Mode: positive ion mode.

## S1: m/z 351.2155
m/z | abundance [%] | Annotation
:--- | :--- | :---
81.0700 | 1 | C6H9+
93.0698 | 2 | C7H9+
95.0857 | 1 | C7H11+
99.0439 | 2 | C5H7O2+
107.0854 | 2 | C8H11+
109.0648 | 2 | C7H9O+
123.0804 | 3 | 
125.0595 | 1 | C7H9O2+
125.0960 | 1 | 
135.0804 | 2 | 
165.0911 | 1 | C10H13O2+
166.0861 | 2 | 
167.0696 | 3 | C9H11O3+
181.0495 | 2 | C9H9O4+
235.0940 | 2 | 
237.1135 | 2 | C13H17O4+
293.1399 | 2 | C16H21O5+
293.1765 | 2 | C17H25O4+
333.1703 | 2 | 
333.2086 | 7 | C20H29O4+
334.2118 | 2 | 
351.2198 | 100 | precursor
Interpretation: Ion formula probably C20H31O5+. Estimated probability 0.69. It comes off at 2.9 min.

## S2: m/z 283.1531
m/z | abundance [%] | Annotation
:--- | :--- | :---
71.0494 | 18 | C4H7O+
95.0491 | 18 | C6H7O+
95.0855 | 17 | C7H11+
99.0440 | 90 | C5H7O2+
101.0597 | 45 | C5H9O2+
107.0855 | 18 | C8H11+
109.0648 | 17 | C7H9O+
121.0284 | 18 | C7H5O2+
137.0962 | 27 | C9H13O+
145.1011 | 17 | C11H13+
163.1117 | 20 | C11H15O+
171.1167 | 22 | C13H15+
173.0960 | 16 | C12H13O+
191.1066 | 30 | C12H15O2+
205.1224 | 53 | C13H17O2+
223.1327 | 83 | C13H19O3+
231.1376 | 40 | 
247.1324 | 57 | C15H19O3+
249.1519 | 28 | 
265.1428 | 100 | C15H21O4+
266.1465 | 22 | 
283.1513 | 53 | precursor
Interpretation: Ion formula probably C15H23O5+. Estimated probability 0.90. It comes off at 2.9 min.

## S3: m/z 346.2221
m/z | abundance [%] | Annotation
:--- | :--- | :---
71.0493 | 31 | C4H7O+
81.0700 | 31 | C6H9+
95.0854 | 27 | C7H11+
99.0440 | 48 | C5H7O2+
107.0490 | 45 | C7H7O+
107.0855 | 86 | C8H11+
121.1011 | 21 | 
123.0804 | 29 | 
125.0598 | 49 | C7H9O2+
125.0962 | 78 | 
130.1227 | 45 | 
137.0598 | 72 | C8H9O2+
143.1067 | 52 | C8H15O2+
151.0753 | 23 | C9H11O2+
153.0910 | 27 | C9H13O2+
163.0752 | 25 | C10H11O2+
183.1017 | 22 | C10H15O3+
209.1172 | 74 | 
275.1676 | 23 | 
293.1740 | 100 | C17H25O4+
294.1772 | 23 | 
311.1839 | 76 | C17H27O5+
Interpretation: Ion formula C17H32NO6+; adduct and structure open. Estimated probability 0.99. It comes off at 2.8 min.

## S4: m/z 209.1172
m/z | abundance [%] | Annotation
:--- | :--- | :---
55.0183 | 19 | C3H3O+
67.0545 | 26 | C5H7+
81.0699 | 23 | C6H9+
83.0492 | 56 | C5H7O+
93.0698 | 35 | C7H9+
105.0335 | 26 | C7H5O+
105.0699 | 20 | C8H9+
107.0855 | 25 | C8H11+
109.0648 | 42 | C7H9O+
111.0440 | 100 | C6H7O2+
111.0804 | 39 | C7H11O+
119.0856 | 25 | C9H11+
121.0648 | 24 | C8H9O+
121.1011 | 22 | 
135.1168 | 31 | C10H15+
145.1012 | 59 | C11H13+
149.0597 | 69 | C9H9O2+
153.1273 | 28 | C10H17O+
163.1116 | 78 | C11H15O+
181.1221 | 21 | C11H17O2+
191.1067 | 78 | C12H15O2+
209.1171 | 21 | precursor
Interpretation: Ion formula C12H17O3+; adduct and structure open. Estimated probability 1.00. It comes off at 2.9 min.

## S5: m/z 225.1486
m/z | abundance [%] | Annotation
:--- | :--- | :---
71.0494 | 20 | C4H7O+
93.0698 | 26 | C7H9+
95.0491 | 21 | C6H7O+
95.0855 | 22 | C7H11+
99.0440 | 39 | C5H7O2+
107.0855 | 24 | C8H11+
109.0649 | 23 | C7H9O+
109.1012 | 36 | C8H13+
111.0441 | 28 | C6H7O2+
111.0804 | 28 | C7H11O+
119.0857 | 20 | C9H11+
121.1011 | 32 | 
123.0805 | 28 | 
145.1012 | 28 | C11H13+
149.0960 | 27 | 
163.1117 | 49 | C11H15O+
167.0703 | 62 | C9H11O3+
181.1222 | 27 | C11H17O2+
191.1067 | 100 | C12H15O2+
207.1380 | 51 | C13H19O2+
209.1173 | 39 | C12H17O3+
225.1485 | 27 | precursor
Interpretation: Ion C13H21O3+, likely [M+H]+ of C13H20O3; structure open. Estimated probability 0.91. It comes off at 2.9 min.

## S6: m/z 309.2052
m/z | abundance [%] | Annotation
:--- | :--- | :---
59.0495 | 59 | C3H7O+
71.0493 | 42 | C4H7O+
81.0699 | 48 | C6H9+
85.0648 | 53 | C5H9O+
93.0698 | 62 | C7H9+
95.0854 | 56 | C7H11+
99.0440 | 83 | C5H7O2+
99.0803 | 43 | C6H11O+
107.0854 | 73 | C8H11+
109.0647 | 59 | C7H9O+
109.1012 | 43 | C8H13+
119.0856 | 50 | C9H11+
121.1012 | 68 | 
123.0804 | 76 | 
125.0598 | 71 | C7H9O2+
125.0961 | 79 | 
149.0960 | 45 | 
151.0390 | 45 | C8H7O3+
163.1116 | 58 | C11H15O+
209.1172 | 100 | C12H17O3+
291.1991 | 42 | 
293.1783 | 42 | 
Interpretation: Ion formula C18H29O4+; adduct and structure open. Estimated probability 1.00. It comes off at 2.9 min.

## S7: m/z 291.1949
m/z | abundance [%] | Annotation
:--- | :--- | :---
81.0699 | 21 | C6H9+
93.0697 | 22 | C7H9+
95.0854 | 28 | C7H11+
99.0439 | 73 | C5H7O2+
105.0699 | 24 | C8H9+
107.0855 | 25 | C8H11+
109.0648 | 20 | C7H9O+
109.1012 | 33 | C8H13+
119.0856 | 29 | C9H11+
121.1012 | 21 | 
123.0804 | 20 | 
133.1012 | 39 | C10H13+
135.0804 | 52 | 
137.0962 | 48 | C9H13O+
145.1012 | 38 | C11H13+
147.1168 | 100 | C11H15+
151.1116 | 20 | C10H15O+
163.1116 | 23 | C11H15O+
173.1324 | 23 | C13H17+
215.1430 | 34 | C15H19O+
273.1843 | 40 | C18H25O2+
291.1990 | 23 | 
Interpretation: Ion formula C18H27O3+; adduct and structure open. Estimated probability 1.00. It comes off at 3.2 min.

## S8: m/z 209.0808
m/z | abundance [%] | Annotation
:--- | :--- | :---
55.0183 | 7 | C3H3O+
91.0541 | 8 | C7H7+
93.0334 | 10 | C6H5O+
93.0698 | 10 | C7H9+
95.0490 | 7 | C6H7O+
95.0854 | 12 | C7H11+
99.0440 | 26 | C5H7O2+
105.0334 | 33 | C7H5O+
106.0413 | 22 | 
109.0648 | 14 | C7H9O+
121.0648 | 30 | C8H9O+
125.0597 | 10 | C7H9O2+
145.1011 | 11 | 
149.0597 | 100 | C9H9O2+
151.0755 | 7 | C9H11O2+
153.0909 | 12 | C9H13O2+
163.1116 | 13 | 
177.0545 | 19 | C10H9O3+
181.0860 | 9 | C10H13O3+
191.1066 | 19 | 
193.1225 | 7 | 
209.0810 | 8 | precursor
Interpretation: Ion formula C11H13O4+; adduct and structure open. Estimated probability 1.00. It comes off at 2.8 min.

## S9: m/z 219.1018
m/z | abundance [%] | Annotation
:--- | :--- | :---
71.0493 | 9 | C4H7O+
99.0804 | 24 | C6H11O+
107.0855 | 9 | C8H11+
109.1012 | 9 | 
129.0698 | 12 | C10H9+
131.0857 | 24 | C10H11+
141.0700 | 12 | C11H9+
149.1325 | 18 | 
157.0668 | 14 | 
159.0804 | 30 | C11H11O+
167.1429 | 35 | 
169.0645 | 11 | C12H9O+
174.0675 | 36 | 
175.0750 | 11 | C11H11O2+
185.1537 | 40 | 
186.0654 | 12 | 
189.0911 | 86 | C12H13O2+
190.0945 | 13 | 
191.1069 | 9 | C12H15O2+
195.0673 | 16 | 
201.0912 | 37 | C13H13O2+
219.1014 | 100 | precursor
Interpretation: Ion formula C13H15O3+; adduct and structure open. Estimated probability 0.99. It comes off at 2.8 min.
Chance of each structure for C13H16O4 [M+H-H2O]+: CC(=O)c1ccc2c(c1)C(O)C(C(C)(C)O)O2 (0.22) | not listed (0.78)

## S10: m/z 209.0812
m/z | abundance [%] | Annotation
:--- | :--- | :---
55.0183 | 26 | C3H3O+
71.0493 | 25 | C4H7O+
83.0491 | 24 | C5H7O+
84.9597 | 28 | 
93.0334 | 21 | C6H5O+
93.0698 | 40 | C7H9+
95.0491 | 21 | C6H7O+
99.0439 | 64 | C5H7O2+
99.0804 | 38 | 
106.0413 | 45 | 
107.0855 | 24 | C8H11+
109.1012 | 21 | C8H13+
121.0648 | 66 | C8H9O+
123.0805 | 20 | 
125.0598 | 21 | C7H9O2+
133.1012 | 33 | 
149.0597 | 100 | C9H9O2+
151.1117 | 21 | 
153.0909 | 60 | C9H13O2+
177.0547 | 50 | C10H9O3+
181.0861 | 21 | C10H13O3+
209.0809 | 27 | precursor
Interpretation: Ion formula C11H13O4+; adduct and structure open. Estimated probability 1.00. It comes off at 3.1 min.

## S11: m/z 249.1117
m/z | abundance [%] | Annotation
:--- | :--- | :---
129.0699 | 8 | C10H9+
131.0856 | 13 | C10H11+
143.0855 | 3 | C11H11+
145.0649 | 3 | C10H9O+
157.0646 | 6 | C11H9O+
159.0802 | 25 | C11H11O+
160.0835 | 4 | 
161.0959 | 8 | C11H13O+
164.1432 | 4 | 
170.0722 | 3 | 
171.0802 | 6 | C12H11O+
173.0596 | 3 | C11H9O2+
187.0753 | 20 | C12H11O2+
188.0791 | 4 | 
189.0910 | 11 | C12H13O2+
199.0752 | 3 | C13H11O2+
204.0780 | 11 | 
216.0779 | 3 | 
219.1012 | 3 | C13H15O3+
221.1170 | 4 | C13H17O3+
231.1012 | 8 | C14H15O3+
249.1116 | 100 | precursor
Interpretation: Ion formula C14H17O4+; adduct and structure open. Estimated probability 1.00. It comes off at 2.7 min.

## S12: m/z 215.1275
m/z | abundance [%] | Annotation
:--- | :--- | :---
67.0544 | 2 | 
72.0810 | 1 | 
79.0543 | 5 | C6H7+
81.0700 | 7 | C6H9+
86.0600 | 1 | 
95.0854 | 21 | C7H11+
96.0888 | 1 | 
97.0646 | 1 | 
105.0698 | 21 | C8H9+
106.0731 | 2 | 
107.0855 | 2 | 
109.0650 | 2 | 
109.1010 | 2 | 
123.0805 | 99 | 
124.0838 | 9 | 
133.0648 | 7 | C9H9O+
141.0912 | 3 | 
151.0754 | 100 | C9H11O2+
152.0788 | 14 | 
169.0863 | 4 | 
187.0966 | 2 | 
197.1173 | 6 | C11H17O3+
Interpretation: Ion C11H19O4+, likely [M+H]+ of C11H18O4; structure open. Estimated probability 0.92. It comes off at 3.1 min.
Chance of each structure for C11H18O4 [M+H]+: COC(=O)CCC=CCCCC(=O)OC (in silico) (0.11) | dimethyl 2-(4-methylpent-4-enyl)propanedioate, C=C(C)CCCC(C(=O)OC)C(=O)OC (0.09) | dimethyl (Z)-3-methyloct-2-enedioate, COC(=O)C=C(C)CCCCC(=O)OC (0.04) | not listed (0.76)

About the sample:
Organism: Homo sapiens
Acquired on: Q Exactive
Preparation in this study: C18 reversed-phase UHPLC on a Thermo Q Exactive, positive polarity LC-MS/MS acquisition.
Material: feces
Method: C18 RP-UHPLC, positive mode, Q Exactive
Title: ONR HumanStudy
Keywords: Sleep
Accession: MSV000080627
